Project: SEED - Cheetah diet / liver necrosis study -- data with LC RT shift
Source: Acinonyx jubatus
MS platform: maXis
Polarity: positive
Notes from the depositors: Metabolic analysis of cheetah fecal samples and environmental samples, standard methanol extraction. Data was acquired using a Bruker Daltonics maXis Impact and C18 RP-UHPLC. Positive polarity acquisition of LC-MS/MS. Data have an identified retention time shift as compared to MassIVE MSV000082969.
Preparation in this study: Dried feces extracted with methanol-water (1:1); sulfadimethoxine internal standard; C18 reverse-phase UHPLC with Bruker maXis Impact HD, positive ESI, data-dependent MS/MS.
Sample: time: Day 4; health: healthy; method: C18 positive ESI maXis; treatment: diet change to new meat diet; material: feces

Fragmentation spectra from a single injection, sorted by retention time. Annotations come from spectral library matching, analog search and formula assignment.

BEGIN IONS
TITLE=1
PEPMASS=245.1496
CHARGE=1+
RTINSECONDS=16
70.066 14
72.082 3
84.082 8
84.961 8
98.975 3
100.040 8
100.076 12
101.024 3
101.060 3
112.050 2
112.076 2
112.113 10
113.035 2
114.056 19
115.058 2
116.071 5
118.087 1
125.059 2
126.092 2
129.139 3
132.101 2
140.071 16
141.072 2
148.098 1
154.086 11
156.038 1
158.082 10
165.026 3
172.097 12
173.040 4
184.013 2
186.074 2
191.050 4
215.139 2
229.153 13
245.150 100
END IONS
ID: Composition C11H21N2O4+; not identified further.
Annotated peaks: 84.082: C5H10N+ | 100.040: C4H6NO2+ | 100.076: C5H10NO+ | 101.024: C4H5O3+ | 101.060: C5H9O2+ | 112.076: C6H10NO+ | 112.113: C7H14N+ | 113.035: C4H5N2O2+ | 114.056: C5H8NO2+ | 116.071: C5H10NO2+ | 118.087: C5H12NO2+ | 125.059: C7H9O2+ | 126.092: C7H12NO+ | 129.139: C7H17N2+ | 140.071: C7H10NO2+ | 154.086: C8H12NO2+ | 158.082: C7H12NO3+ | 172.097: C8H14NO3+ | 215.139: C10H19N2O3+ | 245.150: precursor

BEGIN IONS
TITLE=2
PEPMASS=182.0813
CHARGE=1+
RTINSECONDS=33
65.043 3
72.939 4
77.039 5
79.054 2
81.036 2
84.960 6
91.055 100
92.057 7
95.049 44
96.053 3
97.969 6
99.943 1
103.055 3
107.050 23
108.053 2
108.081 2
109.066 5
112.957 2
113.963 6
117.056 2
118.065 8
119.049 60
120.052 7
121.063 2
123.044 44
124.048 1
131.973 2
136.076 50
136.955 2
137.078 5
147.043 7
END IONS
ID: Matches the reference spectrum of Tyrosine. Formula C9H11NO3, ion [M+H]+, structure c1cc(O)ccc1CC(N)C(=O)O.
Annotated peaks: 77.039: C6H5+ phenyl | 91.055: C7H7+ benzyl/tropylium | 95.049: C6H7O+ | 107.050: C7H7O+ hydroxybenzyl | 108.081: C7H10N+ | 109.066: C7H9O+ | 119.049: C8H7O+ | 123.044: C7H7O2+ | 136.076: C8H10NO+ tyrosine immonium

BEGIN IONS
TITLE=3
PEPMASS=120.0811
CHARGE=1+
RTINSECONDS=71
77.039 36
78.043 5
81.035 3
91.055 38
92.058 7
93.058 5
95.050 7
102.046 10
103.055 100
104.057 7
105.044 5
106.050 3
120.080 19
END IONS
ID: Composition C8H10N+; not identified further.
Annotated peaks: 77.039: C6H5+ | 91.055: C7H7+ | 102.046: C8H6+• | 103.055: C8H7+ | 120.080: precursor

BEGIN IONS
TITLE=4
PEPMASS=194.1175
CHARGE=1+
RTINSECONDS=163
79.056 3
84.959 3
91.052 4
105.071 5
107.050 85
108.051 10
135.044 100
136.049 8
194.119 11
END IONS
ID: Composition C11H16NO2+; not identified further.
Annotated peaks: 107.050: C7H7O+ | 135.044: C8H7O2+ | 194.119: precursor
Possible structures (probability): (4-carboxyphenyl)methyl-trimethylazanium, C[N+](C)(C)Cc1ccc(C(=O)O)cc1 as [M]+: 14% | 2-phenyl-2-(trimethylazaniumyl)acetate, C[N+](C)(C)C(C(=O)[O-])c1ccccc1 as [M+H]+: 3% | C[N+](C)(C)CC(=O)c1ccc(O)cc1 as [M]+ (in silico): 3% | not listed: 80%

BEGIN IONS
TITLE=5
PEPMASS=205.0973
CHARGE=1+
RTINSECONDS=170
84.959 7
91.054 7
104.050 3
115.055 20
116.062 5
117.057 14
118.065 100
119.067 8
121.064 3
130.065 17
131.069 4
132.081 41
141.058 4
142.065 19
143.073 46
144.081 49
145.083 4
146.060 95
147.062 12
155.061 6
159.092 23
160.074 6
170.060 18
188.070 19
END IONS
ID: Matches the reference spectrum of Tryptophan. Formula C11H12N2O2, ion [M+H]+, structure NC(Cc1c[nH]c2ccccc12)C(=O)O.
Annotated peaks: 91.054: C7H7+ | 115.055: C9H7+ | 117.057: C8H7N+• | 118.065: C8H8N+ | 130.065: C9H8N+ indolylmethyl (quinolinium) | 132.081: C9H10N+ | 142.065: C10H8N+ | 143.073: C10H9N+• | 144.081: C10H10N+ | 146.060: C9H8NO+ | 159.092: C10H11N2+ tryptophan immonium | 170.060: C11H8NO+ | 188.070: C11H10NO2+

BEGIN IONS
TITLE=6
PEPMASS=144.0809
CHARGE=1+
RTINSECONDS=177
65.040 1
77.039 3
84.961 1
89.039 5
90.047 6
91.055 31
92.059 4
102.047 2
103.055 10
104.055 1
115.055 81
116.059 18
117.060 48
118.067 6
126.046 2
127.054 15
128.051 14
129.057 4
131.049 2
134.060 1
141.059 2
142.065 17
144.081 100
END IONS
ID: Composition C10H10N+; not identified further. Likely class: Indoles and derivatives.
Annotated peaks: 89.039: C7H5+ | 91.055: C7H7+ | 103.055: C8H7+ | 115.055: C9H7+ | 127.054: C10H7+ | 144.081: precursor

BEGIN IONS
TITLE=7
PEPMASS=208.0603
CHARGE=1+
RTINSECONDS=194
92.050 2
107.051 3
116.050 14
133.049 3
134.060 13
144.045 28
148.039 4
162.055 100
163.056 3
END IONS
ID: C10H10NO4+; most likely C10H9NO4 as [M+H]+. No structure assigned. Likely class: Indoles and derivatives.
Annotated peaks: 116.050: C8H6N+ | 134.060: C8H8NO+ | 144.045: C9H6NO+ | 148.039: C8H6NO2+ | 162.055: C9H8NO2+
Possible structures for C10H9NO4 [M+H]+ (probability): 2-(7-hydroxy-2-oxo-1,3-dihydroindol-3-yl)acetic acid, O=C(O)CC1C(=O)Nc2c(O)cccc21: 14% | 2-(6-hydroxy-2-oxo-1,3-dihydroindol-3-yl)acetic acid, O=C(O)CC1C(=O)Nc2cc(O)ccc21: 5% | 2-(5-hydroxy-2-oxo-1,3-dihydroindol-3-yl)acetic acid, O=C(O)CC1C(=O)Nc2ccc(O)cc21 (in silico): 3% | not listed: 78%

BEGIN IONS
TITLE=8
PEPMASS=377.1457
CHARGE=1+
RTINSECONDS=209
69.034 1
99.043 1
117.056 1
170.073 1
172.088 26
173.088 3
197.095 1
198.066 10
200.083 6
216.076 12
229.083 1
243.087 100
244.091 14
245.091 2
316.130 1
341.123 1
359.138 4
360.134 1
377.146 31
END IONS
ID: [M+H]+ of Riboflavin (C17H20N4O6); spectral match. Cc1cc2nc3c(=O)[nH]c(=O)nc-3n(CC(O)C(O)C(O)CO)c2cc1C.
Annotated peaks: 69.034: C4H5O+ | 172.088: C10H10N3+ | 198.066: C11H8N3O+ | 200.083: C11H10N3O+ | 316.130: C16H18N3O4+ | 377.146: precursor

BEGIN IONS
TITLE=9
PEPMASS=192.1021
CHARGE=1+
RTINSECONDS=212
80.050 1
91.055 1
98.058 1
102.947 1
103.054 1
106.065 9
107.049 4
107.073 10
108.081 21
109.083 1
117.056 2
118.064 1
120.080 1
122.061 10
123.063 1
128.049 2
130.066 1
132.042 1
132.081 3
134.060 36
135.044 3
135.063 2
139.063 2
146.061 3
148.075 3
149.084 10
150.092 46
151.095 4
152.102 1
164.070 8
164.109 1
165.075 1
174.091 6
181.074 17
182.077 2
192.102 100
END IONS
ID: Composition C11H14NO2+; not identified further.
Annotated peaks: 106.065: C7H8N+ | 107.049: C7H7O+ | 107.073: C7H9N+• | 108.081: C7H10N+ | 122.061: C7H8NO+ | 128.049: C9H6N+ | 132.081: C9H10N+ | 134.060: C8H8NO+ | 135.044: C8H7O2+ | 146.061: C9H8NO+ | 148.075: C9H10NO+ | 149.084: C9H11NO+• | 150.092: C9H12NO+ | 164.070: C9H10NO2+ | 174.091: C11H12NO+ | 192.102: precursor

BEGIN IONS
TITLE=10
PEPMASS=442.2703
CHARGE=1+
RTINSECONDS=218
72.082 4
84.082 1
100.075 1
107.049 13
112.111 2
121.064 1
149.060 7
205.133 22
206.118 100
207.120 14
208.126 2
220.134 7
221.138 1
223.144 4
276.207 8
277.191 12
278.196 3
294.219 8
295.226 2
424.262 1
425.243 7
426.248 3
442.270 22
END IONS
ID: C25H36N3O4+; most likely C25H35N3O4 as [M+H]+. No structure assigned. Likely class: Phenols.
Annotated peaks: 72.082: C4H10N+ | 107.049: C7H7O+ | 149.060: C9H9O2+ | 205.133: C12H17N2O+ | 206.118: C12H16NO2+ | 220.134: C13H18NO2+ | 276.207: C16H26N3O+ | 277.191: C16H25N2O2+ | 294.219: C16H28N3O2+ | 425.243: C25H33N2O4+ | 442.270: precursor
Possible structures for C25H35N3O4 [M+H]+ (probability): NCCCCN(CCCNC(=O)CCc1ccc(O)cc1)C(=O)CCc1ccc(O)cc1 (in silico): 11% | O=C(CCc1ccc(O)cc1)NCCCCNCCCNC(=O)CCc1ccc(O)cc1 (in silico): 5% | not listed: 84%

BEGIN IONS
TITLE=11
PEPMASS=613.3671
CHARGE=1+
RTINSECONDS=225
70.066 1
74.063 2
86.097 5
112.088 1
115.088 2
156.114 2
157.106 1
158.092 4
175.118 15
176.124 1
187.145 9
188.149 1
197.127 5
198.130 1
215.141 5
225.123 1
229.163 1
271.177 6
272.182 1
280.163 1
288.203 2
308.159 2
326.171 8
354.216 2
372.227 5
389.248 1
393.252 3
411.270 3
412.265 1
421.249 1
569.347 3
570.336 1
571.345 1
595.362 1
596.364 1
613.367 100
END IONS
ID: C27H49N8O8+; most likely C27H48N8O8 as [M+H]+. No structure assigned. Likely class: Polypeptides.
Annotated peaks: 70.066: C4H8N+ | 86.097: C5H12N+ | 156.114: C7H14N3O+ | 158.092: C6H12N3O2+ | 175.118: C6H15N4O2+ | 187.145: C9H19N2O2+ | 197.127: C8H15N5O+• | 215.141: C13H17N3+• | 225.123: C11H17N2O3+ | 271.177: C12H23N4O3+ | 280.163: C9H22N5O5+ | 288.203: C12H26N5O3+ | 326.171: C15H24N3O5+ | 354.216: C18H30N2O5+• | 389.248: C11H33N8O7+ | 393.252: C22H35NO5+• | 411.270: C18H39N2O8+ | 412.265: C17H38N3O8+ | 571.345: C26H47N6O8+ | 613.367: precursor

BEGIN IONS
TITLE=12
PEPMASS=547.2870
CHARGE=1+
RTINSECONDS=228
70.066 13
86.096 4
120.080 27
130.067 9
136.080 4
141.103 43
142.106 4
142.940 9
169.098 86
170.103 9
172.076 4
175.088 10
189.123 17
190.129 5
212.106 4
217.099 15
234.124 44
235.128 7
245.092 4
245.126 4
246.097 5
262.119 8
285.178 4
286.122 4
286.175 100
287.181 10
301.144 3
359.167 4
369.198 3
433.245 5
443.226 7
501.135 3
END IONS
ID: C26H39N6O7+; most likely C26H38N6O7 as [M+H]+. No structure assigned. Likely class: Polypeptides.
Annotated peaks: 70.066: C4H8N+ | 86.096: C5H12N+ | 120.080: C8H10N+ | 141.103: C7H13N2O+ | 169.098: C8H13N2O2+ | 172.076: C11H10NO+ | 189.123: C8H17N2O3+ | 234.124: C12H16N3O2+ | 246.097: C10H16NO6+ | 262.119: C13H16N3O3+ | 286.175: C11H22N6O3+• | 433.245: C22H33N4O5+ | 443.226: C18H31N6O7+
Possible structures for C26H38N6O7 [M+H]+ (probability): CC(NC(=O)C1CCCN1C(=O)C(Cc1ccccc1)NC(=O)C(N)CC(N)=O)C(=O)NC(C(=O)O)C(C)C (in silico): 23% | not listed: 77%

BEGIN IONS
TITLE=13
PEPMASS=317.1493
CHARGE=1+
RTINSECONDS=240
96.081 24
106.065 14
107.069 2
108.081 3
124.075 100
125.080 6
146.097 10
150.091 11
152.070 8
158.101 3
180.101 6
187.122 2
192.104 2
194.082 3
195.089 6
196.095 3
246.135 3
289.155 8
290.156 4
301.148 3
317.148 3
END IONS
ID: C17H21N2O4+; most likely C17H20N2O4 as [M+H]+. No structure assigned. Likely class: Carboxylic acids and derivatives.
Annotated peaks: 96.081: C6H10N+ | 106.065: C7H8N+ | 124.075: C7H10NO+ | 146.097: C10H12N+ | 150.091: C9H12NO+ | 152.070: C8H10NO2+ | 289.155: C16H21N2O3+ | 317.148: precursor

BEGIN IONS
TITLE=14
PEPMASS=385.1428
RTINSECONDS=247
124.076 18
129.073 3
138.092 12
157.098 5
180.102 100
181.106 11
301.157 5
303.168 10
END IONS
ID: No annotation.

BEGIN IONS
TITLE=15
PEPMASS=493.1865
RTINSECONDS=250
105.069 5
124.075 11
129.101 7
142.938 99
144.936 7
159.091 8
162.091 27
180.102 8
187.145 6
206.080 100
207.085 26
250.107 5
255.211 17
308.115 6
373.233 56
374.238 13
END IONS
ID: Unknown.

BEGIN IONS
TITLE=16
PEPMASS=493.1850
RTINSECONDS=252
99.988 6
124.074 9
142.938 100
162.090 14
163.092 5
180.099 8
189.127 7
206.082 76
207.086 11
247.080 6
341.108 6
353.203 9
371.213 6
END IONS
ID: Not annotated.

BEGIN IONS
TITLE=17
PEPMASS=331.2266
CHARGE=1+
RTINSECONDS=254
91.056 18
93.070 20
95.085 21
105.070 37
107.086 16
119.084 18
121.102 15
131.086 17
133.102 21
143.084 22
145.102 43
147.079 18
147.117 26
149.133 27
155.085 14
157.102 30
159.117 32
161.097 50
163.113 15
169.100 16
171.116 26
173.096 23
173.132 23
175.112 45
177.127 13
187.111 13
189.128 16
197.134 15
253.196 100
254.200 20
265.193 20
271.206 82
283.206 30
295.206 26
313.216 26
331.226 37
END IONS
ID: Composition C21H31O3+; not identified further.
Annotated peaks: 93.070: C7H9+ | 95.085: C7H11+ | 105.070: C8H9+ | 107.086: C8H11+ | 121.102: C9H13+ | 131.086: C10H11+ | 133.102: C10H13+ | 145.102: C11H13+ | 147.117: C11H15+ | 149.133: C11H17+ | 155.085: C12H11+ | 157.102: C12H13+ | 159.117: C12H15+ | 161.097: C11H13O+ | 169.100: C13H13+ | 171.116: C13H15+ | 173.096: C12H13O+ | 173.132: C13H17+ | 175.112: C12H15O+ | 177.127: C12H17O+ | 187.111: C13H15O+ | 189.128: C13H17O+ | 253.196: C19H25+ | 271.206: C19H27O+ | 283.206: C20H27O+ | 295.206: C21H27O+ | 313.216: C21H29O2+ | 331.226: precursor

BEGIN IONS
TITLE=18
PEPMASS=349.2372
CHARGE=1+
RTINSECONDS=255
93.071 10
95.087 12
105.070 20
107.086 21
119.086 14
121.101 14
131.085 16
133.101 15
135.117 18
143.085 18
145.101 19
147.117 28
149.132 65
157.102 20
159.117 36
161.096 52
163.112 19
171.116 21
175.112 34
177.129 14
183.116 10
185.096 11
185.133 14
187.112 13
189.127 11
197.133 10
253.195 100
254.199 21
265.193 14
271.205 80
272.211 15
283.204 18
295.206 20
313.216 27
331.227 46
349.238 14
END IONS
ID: Composition C21H33O4+; not identified further.
Annotated peaks: 105.070: C8H9+ | 107.086: C8H11+ | 119.086: C9H11+ | 121.101: C9H13+ | 131.085: C10H11+ | 133.101: C10H13+ | 135.117: C10H15+ | 143.085: C11H11+ | 145.101: C11H13+ | 147.117: C11H15+ | 149.132: C11H17+ | 157.102: C12H13+ | 159.117: C12H15+ | 161.096: C11H13O+ | 163.112: C11H15O+ | 171.116: C13H15+ | 175.112: C12H15O+ | 185.096: C13H13O+ | 185.133: C14H17+ | 187.112: C13H15O+ | 253.195: C19H25+ | 271.205: C19H27O+ | 295.206: C21H27O+ | 313.216: C21H29O2+ | 331.227: C21H31O3+ | 349.238: precursor
